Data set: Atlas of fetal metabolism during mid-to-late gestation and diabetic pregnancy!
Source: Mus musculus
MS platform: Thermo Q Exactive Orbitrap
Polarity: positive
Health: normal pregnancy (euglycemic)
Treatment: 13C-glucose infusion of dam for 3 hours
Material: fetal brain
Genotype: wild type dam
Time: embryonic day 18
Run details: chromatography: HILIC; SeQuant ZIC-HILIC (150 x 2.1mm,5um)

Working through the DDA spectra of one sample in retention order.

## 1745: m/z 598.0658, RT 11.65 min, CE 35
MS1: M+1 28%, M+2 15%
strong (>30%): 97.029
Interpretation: Ion C15H26N3O18P2+, likely [M+NH4]+ of C15H22N2O18P2; structure open. Class: Pyrimidine nucleotides. (p = 0.96).
Annotated peaks: 97.029: C5H5O2+
Ranked candidates for C15H22N2O18P2 [M+NH4]+: Uridine 5'-diphosphoglucuronic acid, O=C(O)C1OC(OP(=O)(O)OP(=O)(O)OCC2OC(n3ccc(=O)[nH]c3=O)C(O)C2O)C(O)C(O)C1O 0.30 | O=CC(O)C(O)C(O)C(O)C(=O)OP(=O)(OCC1OC(n2ccc(=O)[nH]c2=O)C(O)C1O)OP(=O)(O)O 0.07 | O=C(O)C1OC(OC2C(COP(=O)(O)OP(=O)(O)O)OC(n3ccc(=O)[nH]c3=O)C2O)C(O)C(O)C1O 0.06 | O=C(O)C1OC(O)C(OP(=O)(O)OP(=O)(O)OCC2OC(n3ccc(=O)[nH]c3=O)C(O)C2O)C(O)C1O 0.05 | not listed 0.52

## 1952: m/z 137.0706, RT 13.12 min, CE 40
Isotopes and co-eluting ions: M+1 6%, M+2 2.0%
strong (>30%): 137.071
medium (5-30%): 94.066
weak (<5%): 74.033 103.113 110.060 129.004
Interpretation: Ion formula C7H9N2O+; adduct and structure open. (p = 0.97).
Annotated peaks: 137.071: precursor | 110.060: C6H8NO+ (HCN lost) | 94.066: C6H8N+ (HNCO lost)

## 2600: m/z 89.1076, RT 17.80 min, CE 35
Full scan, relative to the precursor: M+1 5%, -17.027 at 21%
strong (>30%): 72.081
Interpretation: Ion formula C4H13N2+; adduct and structure open. Class: Organonitrogen compounds. Possibly formed in the source. (p = 1.00).
Annotated peaks: 72.081: C4H10N+ (NH3 lost)

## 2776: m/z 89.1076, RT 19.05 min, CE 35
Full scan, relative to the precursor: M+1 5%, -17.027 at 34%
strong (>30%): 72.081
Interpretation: Ion formula C4H13N2+; adduct and structure open. Class: Organonitrogen compounds. (p = 1.00).
Annotated peaks: 72.081: C4H10N+ (NH3 lost)
Ranked candidates for C4H12N2 [M+H]+: Putrescine, NCCCCN 0.14 | 1,1-Dimethylethylenediamine, CN(C)CCN 0.05 | N-Ethylethylenediamine, CCNCCN 0.03 | not listed 0.78

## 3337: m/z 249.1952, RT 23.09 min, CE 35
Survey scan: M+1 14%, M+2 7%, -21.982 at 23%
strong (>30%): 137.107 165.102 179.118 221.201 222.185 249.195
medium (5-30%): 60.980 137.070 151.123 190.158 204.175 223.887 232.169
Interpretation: Ion formula C15H25N2O+; adduct and structure open. (p = 0.92).
Annotated peaks: 249.195: precursor | 232.169: C15H22NO+ (NH3 lost) | 222.185: C14H24NO+ (HCN lost) | 221.201: C14H25N2+ (CO lost) | 204.175: C14H22N+ (CH3NO lost) | 190.158: C13H20N+ (C2H5NO lost) | 179.118: C10H15N2O+ (C5H10 lost) | 165.102: C9H13N2O+ (C6H12 lost) | 151.123: C9H15N2+ (C6H10O lost) | 137.107: C8H13N2+ | 137.070: C7H9N2O+
